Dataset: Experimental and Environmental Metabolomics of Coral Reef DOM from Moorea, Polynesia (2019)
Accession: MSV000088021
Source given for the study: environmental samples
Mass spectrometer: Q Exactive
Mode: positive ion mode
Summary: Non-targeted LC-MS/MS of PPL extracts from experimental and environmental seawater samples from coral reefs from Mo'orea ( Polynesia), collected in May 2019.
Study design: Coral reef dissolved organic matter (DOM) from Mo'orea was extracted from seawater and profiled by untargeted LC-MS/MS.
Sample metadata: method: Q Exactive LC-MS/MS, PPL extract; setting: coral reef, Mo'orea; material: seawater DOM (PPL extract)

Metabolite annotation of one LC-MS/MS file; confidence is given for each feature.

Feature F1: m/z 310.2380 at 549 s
(93.0699 46%) <C7H9+>
(105.0699 21%) <C8H9+>
(107.0856 17%) <C8H11+>
(119.0856 25%) <C9H11+ (C9H21NO3 lost)>
(121.1012 18%)
(133.1012 32%) <C10H13+ (C8H19NO3 lost)>
(135.0805 42%) <C9H11O+ (C9H21NO2 lost)>
(135.1168 45%) <C10H15+ (C8H17NO3 lost)>
(147.1169 16%) <C11H15+ (C7H17NO3 lost)>
(149.0962 35%) <C10H13O+ (C8H19NO2 lost)>
(159.1169 52%) <C12H15+ (C6H17NO3 lost)>
(173.1326 30%)
(175.1124 17%)
(175.1482 100%) <C13H19+ (C5H13NO3 lost)>
(177.1274 33%) <C12H17O+ (C6H15NO2 lost)>
(193.1588 30%) <C13H21O+ (C5H11NO2 lost)>
(199.1482 33%) <C15H19+ (C3H13NO3 lost)>
(217.1589 65%) <C15H21O+ (C3H11NO2 lost)>
(235.1694 82%) <C15H23O2+ (C3H9NO lost)>
(257.1901 27%) <C18H25O+ (2 H2O + NH3 lost)>
(275.2007 65%) <C18H27O2+ (H2O + NH3 lost)>
(293.2108 53%) <C18H29O3+ (NH3 lost)>
Call: Ion formula C18H32NO3+; adduct and structure open.

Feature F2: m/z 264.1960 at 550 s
(85.0650 100%) <C5H9O+ (C11H17NO lost)>
(175.1119 6%) <C12H15O+ (C4H11NO lost)>
(189.1275 6%) <C13H17O+ (C3H9NO lost)>
(205.1225 22%) <C13H17O2+ (C3H9N lost)>
(211.1483 5%) <C16H19+ (2 H2O + NH3 lost)>
(223.1331 7%)
(229.1590 7%) <C16H21O+ (H2O + NH3 lost)>
(247.1695 27%) <C16H23O2+ (NH3 lost)>
Call: Ion formula C16H26NO2+; adduct and structure open.

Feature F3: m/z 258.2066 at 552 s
(81.0701 10%) <C6H9+ (C8H19NO3 lost)>
(83.0857 7%) <C6H11+ (C8H17NO3 lost)>
(95.0856 9%) <C7H11+ (C7H17NO3 lost)>
(97.1012 5%) <C7H13+ (C7H15NO3 lost)>
(107.0856 8%) <C8H11+ (C6H17NO3 lost)>
(121.1012 8%)
(163.1482 22%) <C12H19+ (C2H9NO3 lost)>
(173.1326 8%) <C13H17+ (CH11NO3 lost)>
(180.1747 22%) <C12H22N+ (C2H6O3 lost)>
(181.1588 10%) <C12H21O+ (C2H7NO2 lost)>
(198.1853 5%) <C12H24NO+ (C2H4O2 lost)>
(208.1696 8%) <C13H22NO+ (CH6O2 lost)>
(223.1694 7%) <C14H23O2+ (H2O + NH3 lost)>
(226.1803 100%) <C13H24NO2+ (CH4O lost)>
Call: Ion formula C14H28NO3+; adduct and structure open. Likely class: Fatty Acyls.

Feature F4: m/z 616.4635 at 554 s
(99.0805 5%) <C6H11O+>
(115.0755 13%) <C6H11O2+>
(117.0911 100%) <C6H13O2+>
(175.1330 46%) <C9H19O3+>
(233.1749 16%) <C12H25O4+>
Call: PPG (10), CC(O)COC(C)COC(C)COC(C)COC(C)COC(C)COC(C)COC(C)COC(C)COC(C)CO or a close isomer (C30H62O11, [M+NH4]+).
Structure candidates for C30H62O11 [M+NH4]+, most likely first: PPG (10), CC(O)COC(C)COC(C)COC(C)COC(C)COC(C)COC(C)COC(C)COC(C)COC(C)CO 48% | CC(O)COC(C)COC(C)COC(C)COC(C)COCC(C)OCC(C)OCC(C)OCC(C)OCC(C)O 10% | none of these 42%

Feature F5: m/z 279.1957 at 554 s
(93.0699 34%) <C7H9+ (C10H18O3 lost)>
(95.0856 16%) <C7H11+ (C10H16O3 lost)>
(99.0441 100%) <C5H7O2+ (C12H20O lost)>
(105.0699 18%) <C8H9+ (C9H18O3 lost)>
(107.0855 18%) <C8H11+ (C9H16O3 lost)>
(109.0648 53%) <C7H9O+ (C10H18O2 lost)>
(109.1012 18%) <C8H13+ (C9H14O3 lost)>
(119.0856 23%) <C9H11+ (C8H16O3 lost)>
(121.1012 13%)
(133.1012 41%) <C10H13+ (C7H14O3 lost)>
(135.0804 12%) <C9H11O+ (C8H16O2 lost)>
(145.1012 36%) <C11H13+ (C6H14O3 lost)>
(151.1118 21%) <C10H15O+ (C7H12O2 lost)>
(157.1013 12%)
(159.1169 22%) <C12H15+ (C5H12O3 lost)>
(161.1326 22%) <C12H17+ (C5H10O3 lost)>
(177.1274 14%) <C12H17O+ (C5H10O2 lost)>
(185.1325 39%) <C14H17+ (C3H10O3 lost)>
(193.1223 22%) <C12H17O2+ (C5H10O lost)>
(203.1431 30%) <C14H19O+ (C3H8O2 lost)>
(243.1744 18%) <C17H23O+ (2 H2O lost)>
(261.1849 16%) <C17H25O2+ (H2O lost)>
Call: Ion C17H27O3+, likely [M+H]+ of C17H26O3; structure open.

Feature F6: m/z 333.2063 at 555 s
(93.0700 34%) <C7H9+>
(95.0856 40%) <C7H11+>
(99.0442 36%) <C5H7O2+>
(105.0699 34%) <C8H9+>
(107.0856 39%) <C8H11+>
(109.0648 30%) <C7H9O+>
(109.1012 29%) <C8H13+>
(119.0857 55%) <C9H11+>
(121.1012 44%)
(133.1012 34%) <C10H13+>
(135.0806 48%) <C9H11O+ (C11H18O3 lost)>
(145.1013 30%) <C11H13+ (C9H16O4 lost)>
(149.0961 33%) <C10H13O+ (C10H16O3 lost)>
(157.1014 43%) <C12H13+ (C8H16O4 lost)>
(159.1171 30%) <C12H15+ (C8H14O4 lost)>
(163.1119 32%) <C11H15O+ (C9H14O3 lost)>
(175.1118 32%) <C12H15O+ (C8H14O3 lost)>
(179.1065 31%) <C11H15O2+ (C9H14O2 lost)>
(269.1899 31%) <C19H25O+ (CH2O2 + H2O lost)>
(297.1851 35%) <C20H25O2+ (2 H2O lost)>
(315.1958 57%) <C20H27O3+ (H2O lost)>
(333.2050 100%) <C20H29O4+ (precursor)>
Call: Ion formula C20H29O4+; adduct and structure open.

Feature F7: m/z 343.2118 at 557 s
(99.0441 7%) <C5H7O2+>
(125.0234 15%) <C6H5O3+>
(125.0962 5%) <C8H13O+>
(153.0911 22%) <C9H13O2+ (C9H18O4 lost)>
(167.1432 40%) <C11H19O+ (C7H12O5 lost)>
(169.0497 9%) <C8H9O4+ (C10H22O2 lost)>
(181.0860 100%) <C10H13O3+ (C8H18O3 lost)>
(199.0965 10%) <C10H15O4+ (C8H16O2 lost)>
(209.1537 25%) <C13H21O2+ (C5H10O4 lost)>
(225.1121 23%) <C12H17O4+ (C6H14O2 lost)>
(237.1487 58%) <C14H21O3+ (C4H10O3 lost)>
(240.2324 5%)
(287.1491 28%) <C14H23O6+ (C4H8 lost)>
Call: Ion C18H31O6+, likely [M+H]+ of C18H30O6; structure open.

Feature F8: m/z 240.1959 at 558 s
(111.0442 95%) <C6H7O2+ (C8H19N lost)>
(128.1435 8%) <C8H18N+ (C6H8O2 lost)>
(130.1592 100%) <C8H20N+ (C6H6O2 lost)>
(240.1961 80%) <C14H26NO2+ (precursor)>
Call: Ion formula C14H26NO2+; adduct and structure open.

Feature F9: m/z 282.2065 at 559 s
(93.0701 12%) <C7H9+ (C9H19NO3 lost)>
(95.0492 20%) <C6H7O+ (C10H21NO2 lost)>
(97.0649 9%) <C6H9O+ (C10H19NO2 lost)>
(109.0649 34%) <C7H9O+ (C9H19NO2 lost)>
(109.1014 8%) <C8H13+ (C8H15NO3 lost)>
(111.0805 24%) <C7H11O+ (C9H17NO2 lost)>
(121.1014 13%)
(123.0805 9%)
(139.0756 11%) <C8H11O2+ (C8H17NO lost)>
(149.0963 64%) <C10H13O+ (C6H15NO2 lost)>
(151.0755 76%) <C9H11O2+ (C7H17NO lost)>
(153.0912 87%) <C9H13O2+ (C7H15NO lost)>
(161.1327 10%) <C12H17+ (C4H11NO3 lost)>
(165.1276 13%) <C11H17O+ (C5H11NO2 lost)>
(171.1169 9%) <C13H15+ (C3H13NO3 lost)>
(189.1275 14%) <C13H17O+ (C3H11NO2 lost)>
(195.1017 13%) <C11H15O3+ (C5H13N lost)>
(201.1639 8%) <C15H21+ (CH7NO3 lost)>
(207.1382 100%) <C13H19O2+ (C3H9NO lost)>
(219.1746 40%) <C15H23O+ (CH5NO2 lost)>
(237.1852 14%) <C15H25O2+ (CH3NO lost)>
(247.1697 20%) <C16H23O2+ (H2O + NH3 lost)>
Call: Tentative composition C16H28NO3+.

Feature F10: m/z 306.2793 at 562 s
(119.0856 4%) <C9H11+ (C11H25NO lost)>
(130.1591 41%) <C8H20N+ (C12H16O lost)>
(137.0962 5%) <C9H13O+ (C11H23N lost)>
(177.1275 100%) <C12H17O+ (C8H19N lost)>
(199.1329 18%)
(213.1486 17%)
(306.2794 48%) <C20H36NO+ (precursor)>
Call: Ion C20H36NO+, likely [M+H]+ of C20H35NO; structure open.
Structure candidates for C20H35NO [M+H]+, most likely first: 2-tert-butyl-6-[(dibutylamino)methyl]-4-methylphenol, CCCCN(CCCC)Cc1cc(C)cc(C(C)(C)C)c1O 10% | none of these 90%

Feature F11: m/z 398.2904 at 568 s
(81.0701 5%) <C6H9+>
(93.0700 6%) <C7H9+>
(95.0492 5%) <C6H7O+>
(95.0857 7%) <C7H11+>
(107.0856 7%) <C8H11+>
(109.0650 4%) <C7H9O+>
(109.1013 10%) <C8H13+>
(119.0857 6%) <C9H11+>
(121.1013 5%)
(133.1012 4%) <C10H13+>
(137.0962 6%) <C9H13O+>
(149.0964 4%) <C10H13O+>
(154.1228 100%) <C9H16NO+>
(159.1170 7%) <C12H15+>
(172.1333 42%) <C9H18NO2+>
(362.2695 10%) <C22H36NO3+ (2 H2O lost)>
(380.2830 5%)
Call: Ion C22H40NO5+, likely [M+H]+ of C22H39NO5; structure open. Likely class: Fatty Acyls.
Structure candidates for C22H39NO5 [M+H]+, most likely first: O=C(O)CCCCCCCCCCCC(=O)NCC1(CC(=O)O)CCCCC1 (in silico) 10% | none of these 90%

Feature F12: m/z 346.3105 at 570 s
(81.0701 4%) <C6H9+>
(85.0650 2%) <C5H9O+>
(91.0543 7%) <C7H7+>
(93.0700 2%) <C7H9+>
(95.0856 4%) <C7H11+>
(98.9843 6%)
(107.0856 3%) <C8H11+>
(109.1013 3%) <C8H13+>
(113.0597 6%)
(114.1278 16%) <C7H16N+>
(119.0856 4%) <C9H11+>
(121.1013 4%)
(125.0961 2%) <C8H13O+>
(127.1118 2%) <C8H15O+>
(135.0805 3%) <C9H11O+>
(139.1118 3%) <C9H15O+>
(143.1068 4%)
(157.1224 4%)
(233.1903 20%) <C16H25O+ (C7H15N lost)>
(234.1858 3%) <C15H24NO+ (C8H16 lost)>
(254.2479 4%) <C16H32NO+ (C7H8 lost)>
(346.3107 100%) <C23H40NO+ (precursor)>
Call: Tentative composition C23H40NO+.

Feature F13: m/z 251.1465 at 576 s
(99.0441 4%)
(105.0699 3%) <C8H9+ (C7H14OS lost)>
(137.0420 6%) <C8H9S+ (C7H14O lost)>
(149.0421 55%) <C9H9S+ (C6H14O lost)>
(157.1013 4%) <C12H13+ (C3H10OS lost)>
(158.1092 17%) <C12H14+•>
(163.0577 35%) <C10H11S+ (C5H12O lost)>
(164.0655 5%)
(177.0734 9%) <C11H13S+ (C4H10O lost)>
(179.0891 17%) <C11H15S+ (C4H8O lost)>
(191.0890 78%) <C12H15S+ (C3H8O lost)>
(200.1560 11%) <C15H20+•>
(204.0968 5%)
(205.1047 11%) <C13H17S+ (C2H6O lost)>
(233.1355 5%) <C15H21S+ (H2O lost)>
(251.1464 100%) <C15H23OS+ (precursor)>
Call: Ion formula C15H23OS+; adduct and structure open.

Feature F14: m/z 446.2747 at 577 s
(81.0701 12%) <C6H9+>
(95.0491 13%) <C6H7O+>
(99.0440 16%) <C5H7O2+>
(101.0598 11%) <C5H9O2+>
(105.0701 12%) <C8H9+>
(107.0856 25%) <C8H11+>
(109.0647 18%) <C7H9O+>
(109.1013 12%) <C8H13+>
(111.0441 29%) <C6H7O2+>
(121.1012 15%)
(123.0806 12%)
(129.0547 33%) <C6H9O3+>
(131.0855 23%) <C10H11+>
(149.0963 30%) <C10H13O+>
(161.0959 11%) <C11H13O+>
(163.1119 13%) <C11H15O+>
(167.1065 22%) <C10H15O2+>
(183.1016 24%) <C10H15O3+>
(201.1120 74%) <C10H17O4+>
(329.1599 12%) <C16H25O7+ (C6H15NO lost)>
(401.2175 40%) <C20H33O8+ (C2H7N lost)>
(446.2757 100%) <C22H40NO8+ (precursor)>
Call: Ion C22H40NO8+, likely [M+NH4]+ of C22H36O8; structure open.

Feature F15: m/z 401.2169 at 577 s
(83.0493 11%) <C5H7O+>
(101.0598 40%) <C5H9O2+>
(111.0441 81%) <C6H7O2+>
(129.0546 74%) <C6H9O3+>
(147.0652 34%) <C6H11O4+>
(183.1017 32%) <C10H15O3+>
(201.1122 100%) <C10H17O4+>
(255.1590 7%) <C14H23O4+ (C6H10O4 lost)>
(401.2189 6%) <C20H33O8+ (precursor)>
Call: Ion formula C20H33O8+; adduct and structure open. Likely class: Carboxylic acids and derivatives. Possibly an in-source product of F14.

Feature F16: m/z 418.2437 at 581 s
(83.0493 4%) <C5H7O+>
(101.0598 20%) <C5H9O2+>
(111.0441 47%) <C6H7O2+>
(129.0546 53%) <C6H9O3+>
(147.0652 27%) <C6H11O4+>
(183.1016 26%) <C10H15O3+>
(201.1122 100%) <C10H17O4+>
(255.1591 6%) <C14H23O4+ (C6H13NO4 lost)>
(329.1596 11%) <C16H25O7+ (C4H11NO lost)>
(401.2172 30%) <C20H33O8+ (NH3 lost)>
Call: Ion formula C20H36NO8+; adduct and structure open.

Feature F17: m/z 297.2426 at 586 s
(81.0701 64%) <C6H9+>
(83.0857 22%) <C6H11+>
(85.0649 23%) <C5H9O+>
(93.0700 28%) <C7H9+>
(95.0856 78%) <C7H11+>
(105.0700 14%) <C8H9+ (C10H24O3 lost)>
(107.0856 34%) <C8H11+ (C10H22O3 lost)>
(109.1013 51%) <C8H13+ (C10H20O3 lost)>
(111.0805 13%) <C7H11O+ (C11H22O2 lost)>
(119.0856 15%) <C9H11+ (C9H22O3 lost)>
(121.1012 34%)
(123.1169 23%) <C9H15+ (C9H18O3 lost)>
(133.1012 16%) <C10H13+ (C8H20O3 lost)>
(135.1168 40%) <C10H15+ (C8H18O3 lost)>
(147.1168 13%) <C11H15+ (C7H18O3 lost)>
(149.1327 22%) <C11H17+ (C7H16O3 lost)>
(159.1170 13%) <C12H15+ (C6H18O3 lost)>
(161.1326 22%) <C12H17+ (C6H16O3 lost)>
(243.2110 13%) <C18H27+ (3 H2O lost)>
(261.2215 35%) <C18H29O+ (2 H2O lost)>
(279.2321 100%) <C18H31O2+ (H2O lost)>
(297.2413 42%) <C18H33O3+ (precursor)>
Call: Ion formula C18H33O3+; adduct and structure open.

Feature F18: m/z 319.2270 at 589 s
(95.0856 34%) <C7H11+>
(107.0856 50%) <C8H11+>
(109.0649 38%) <C7H9O+>
(109.1013 35%) <C8H13+>
(119.0856 38%) <C9H11+>
(121.1013 39%)
(123.0805 32%)
(133.1013 49%) <C10H13+ (C10H18O3 lost)>
(145.1013 36%) <C11H13+ (C9H18O3 lost)>
(147.1169 29%) <C11H15+ (C9H16O3 lost)>
(149.0962 27%) <C10H13O+ (C10H18O2 lost)>
(151.1119 87%) <C10H15O+ (C10H16O2 lost)>
(159.1171 39%) <C12H15+ (C8H16O3 lost)>
(173.1326 32%) <C13H17+ (C7H14O3 lost)>
(185.1326 26%) <C14H17+ (C6H14O3 lost)>
(187.1482 50%) <C14H19+ (C6H12O3 lost)>
(189.1276 28%) <C13H17O+ (C7H14O2 lost)>
(235.1331 31%) <C14H19O3+ (C6H12 lost)>
(250.1567 49%) <C15H22O3+•>
(259.2059 39%) <C18H27O+ (C2H4O2 lost)>
(301.2164 50%) <C20H29O2+ (H2O lost)>
(319.2265 100%) <C20H31O3+ (precursor)>
Call: Ion formula C20H31O3+; adduct and structure open.

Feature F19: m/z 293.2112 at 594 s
(85.0285 10%) <C4H5O2+>
(95.0491 7%) <C6H7O+ (C12H22O2 lost)>
(107.0855 7%) <C8H11+ (C10H18O3 lost)>
(109.1012 9%) <C8H13+ (C10H16O3 lost)>
(119.0855 7%) <C9H11+ (C9H18O3 lost)>
(121.1012 15%)
(123.0804 7%)
(133.1012 100%) <C10H13+ (C8H16O3 lost)>
(147.1168 18%) <C11H15+ (C7H14O3 lost)>
(151.1117 16%) <C10H15O+ (C8H14O2 lost)>
(159.1169 8%) <C12H15+ (C6H14O3 lost)>
(175.1482 9%) <C13H19+ (C5H10O3 lost)>
(189.1638 16%) <C14H21+ (C4H8O3 lost)>
(193.1587 8%) <C13H21O+ (C5H8O2 lost)>
(199.1481 11%) <C15H19+ (C3H10O3 lost)>
(205.1223 9%) <C13H17O2+ (C5H12O lost)>
(216.1466 9%)
(217.1588 19%) <C15H21O+ (C3H8O2 lost)>
(233.1900 8%) <C16H25O+ (C2H4O2 lost)>
(235.1693 9%) <C15H23O2+ (C3H6O lost)>
(275.2003 9%) <C18H27O2+ (H2O lost)>
(293.2109 10%) <C18H29O3+ (precursor)>
Call: Ion formula C18H29O3+; adduct and structure open.

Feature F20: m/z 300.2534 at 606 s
(81.0701 11%) <C6H9+>
(83.0857 4%) <C6H11+>
(93.0700 6%) <C7H9+>
(95.0856 10%) <C7H11+>
(97.0649 7%) <C6H9O+>
(97.1012 11%) <C7H13+>
(100.0757 4%) <C5H10NO+>
(109.1012 55%) <C8H13+ (C9H21NO3 lost)>
(111.1168 12%) <C8H15+ (C9H19NO3 lost)>
(119.0856 5%) <C9H11+ (C8H23NO3 lost)>
(121.1012 14%)
(127.1118 93%) <C8H15O+ (C9H19NO2 lost)>
(137.0962 5%) <C9H13O+ (C8H21NO2 lost)>
(139.1118 48%) <C9H15O+ (C8H19NO2 lost)>
(155.1068 26%) <C9H15O2+ (C8H19NO lost)>
(156.1384 100%) <C9H18NO+ (C8H16O2 lost)>
(172.1333 44%) <C9H18NO2+ (C8H16O lost)>
(173.1174 43%) <C9H17O3+ (C8H17N lost)>
(174.1490 12%) <C9H20NO2+ (C8H14O lost)>
(255.1779 5%)
(265.2162 9%) <C17H29O2+ (H2O + NH3 lost)>
(283.2270 21%) <C17H31O3+ (NH3 lost)>
Call: Ion formula C17H34NO3+; adduct and structure open.

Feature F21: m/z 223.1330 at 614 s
(93.0700 6%) <C7H9+ (C6H10O3 lost)>
(95.0856 8%) <C7H11+ (C6H8O3 lost)>
(105.0699 6%) <C8H9+ (C5H10O3 lost)>
(107.0856 6%) <C8H11+ (C5H8O3 lost)>
(119.0857 5%) <C9H11+ (C4H8O3 lost)>
(121.1012 38%)
(123.0805 15%)
(135.1169 6%) <C10H15+ (C3H4O3 lost)>
(137.0962 4%) <C9H13O+ (C4H6O2 lost)>
(145.1013 15%) <C11H13+ (C2H6O3 lost)>
(147.0805 8%) <C10H11O+ (C3H8O2 lost)>
(159.1170 5%) <C12H15+ (CH2O2 + H2O lost)>
(163.0578 9%)
(163.1118 53%) <C11H15O+ (C2H4O2 lost)>
(165.0911 50%) <C10H13O2+ (C3H6O lost)>
(172.1245 4%)
(177.0734 6%)
(177.1275 7%) <C12H17O+ (CH2O2 lost)>
(181.1224 100%) <C11H17O2+ (C2H2O lost)>
(187.1119 6%) <C13H15O+ (2 H2O lost)>
(205.1224 42%) <C13H17O2+ (H2O lost)>
(223.1328 72%) <C13H19O3+ (precursor)>
Call: Ion formula C13H19O3+; adduct and structure open.

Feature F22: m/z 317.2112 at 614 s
(81.0701 45%) <C6H9+>
(85.0649 45%) <C5H9O+>
(95.0856 59%) <C7H11+>
(107.0855 44%) <C8H11+>
(109.1012 47%) <C8H13+>
(119.0856 42%) <C9H11+ (C11H18O3 lost)>
(121.1011 35%)
(123.0806 40%)
(145.1012 38%) <C11H13+ (C9H16O3 lost)>
(147.1169 34%) <C11H15+ (C9H14O3 lost)>
(157.1014 36%) <C12H13+ (C8H16O3 lost)>
(159.1170 51%) <C12H15+ (C8H14O3 lost)>
(163.1120 34%) <C11H15O+ (C9H14O2 lost)>
(171.1170 37%) <C13H15+ (C7H14O3 lost)>
(173.1324 33%) <C13H17+ (C7H12O3 lost)>
(185.1326 58%) <C14H17+ (C6H12O3 lost)>
(199.1484 45%) <C15H19+ (C5H10O3 lost)>
(213.1639 73%) <C16H21+ (C4H8O3 lost)>
(257.1900 62%) <C18H25O+ (C2H4O2 lost)>
(259.1697 37%) <C17H23O2+ (C3H6O lost)>
(271.2057 49%) <C19H27O+ (CH2O2 lost)>
(299.2009 100%) <C20H27O2+ (H2O lost)>
Call: Ion formula C20H29O3+; adduct and structure open.

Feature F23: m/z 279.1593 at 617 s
(81.0701 5%) <C6H9+ (C10H14O4 lost)>
(95.0492 11%) <C6H7O+ (C10H16O3 lost)>
(95.0856 4%) <C7H11+ (C9H12O4 lost)>
(97.0649 5%) <C6H9O+ (C10H14O3 lost)>
(107.0856 4%) <C8H11+ (C8H12O4 lost)>
(109.0649 5%) <C7H9O+ (C9H14O3 lost)>
(109.1013 5%) <C8H13+ (C8H10O4 lost)>
(133.1013 5%) <C10H13+ (C6H10O4 lost)>
(135.0805 5%) <C9H11O+ (C7H12O3 lost)>
(135.1168 5%) <C10H15+ (C6H8O4 lost)>
(137.0598 22%) <C8H9O2+ (C8H14O2 lost)>
(147.1169 4%) <C11H15+ (C5H8O4 lost)>
(151.0755 11%) <C9H11O2+ (C7H12O2 lost)>
(151.1118 15%) <C10H15O+ (C6H8O3 lost)>
(175.1118 11%) <C12H15O+ (C4H8O3 lost)>
(179.1067 5%) <C11H15O2+ (C5H8O2 lost)>
(193.1224 100%) <C12H17O2+ (C4H6O2 lost)>
(219.1382 36%) <C14H19O2+ (C2H4O2 lost)>
(221.1173 9%) <C13H17O3+ (C3H6O lost)>
Call: Ion formula C16H23O4+; adduct and structure open.

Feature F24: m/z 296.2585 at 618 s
(79.0545 15%) <C6H7+>
(81.0701 51%) <C6H9+>
(83.0857 16%) <C6H11+>
(93.0700 24%) <C7H9+>
(95.0856 55%) <C7H11+>
(97.1013 22%) <C7H13+ (C11H21NO2 lost)>
(107.0856 28%) <C8H11+ (C10H23NO2 lost)>
(109.1013 52%) <C8H13+ (C10H21NO2 lost)>
(119.0856 17%) <C9H11+ (C9H23NO2 lost)>
(121.1012 27%)
(123.1169 22%) <C9H15+ (C9H19NO2 lost)>
(125.0961 25%) <C8H13O+ (C10H21NO lost)>
(127.1118 65%) <C8H15O+ (C10H19NO lost)>
(135.1168 41%) <C10H15+ (C8H19NO2 lost)>
(153.1276 15%) <C10H17O+ (C8H17NO lost)>
(169.1224 36%) <C10H17O2+ (C8H17N lost)>
(203.1277 26%)
(243.2110 15%) <C18H27+ (2 H2O + NH3 lost)>
(261.2215 27%) <C18H29O+ (H2O + NH3 lost)>
(278.2133 14%)
(279.2321 100%) <C18H31O2+ (NH3 lost)>
(296.2611 18%) <C18H34NO2+ (precursor)>
Call: Ion formula C18H34NO2+; adduct and structure open. Likely class: Fatty Acyls.

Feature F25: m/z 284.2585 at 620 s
(81.0701 100%) <C6H9+>
(83.0857 50%) <C6H11+>
(93.0699 18%) <C7H9+ (C10H25NO2 lost)>
(95.0856 71%) <C7H11+ (C10H23NO2 lost)>
(97.1012 48%) <C7H13+ (C10H21NO2 lost)>
(109.1012 61%) <C8H13+ (C9H21NO2 lost)>
(111.1168 25%) <C8H15+ (C9H19NO2 lost)>
(119.0855 16%) <C9H11+ (C8H23NO2 lost)>
(121.1012 18%)
(123.1168 61%) <C9H15+ (C8H19NO2 lost)>
(133.1013 23%) <C10H13+ (C7H21NO2 lost)>
(135.1168 17%) <C10H15+ (C7H19NO2 lost)>
(137.1326 14%) <C10H17+ (C7H17NO2 lost)>
(141.1274 95%) <C9H17O+ (C8H17NO lost)>
(147.1169 19%) <C11H15+ (C6H19NO2 lost)>
(149.1327 19%) <C11H17+ (C6H17NO2 lost)>
(161.1326 16%)
(221.2265 19%) <C16H29+ (CH5NO2 lost)>
(231.2109 64%) <C17H27+ (2 H2O + NH3 lost)>
(239.2371 19%) <C16H31O+ (CH3NO lost)>
(249.2215 56%) <C17H29O+ (H2O + NH3 lost)>
(267.2320 39%) <C17H31O2+ (NH3 lost)>
Call: Ion formula C17H34NO2+; adduct and structure open.
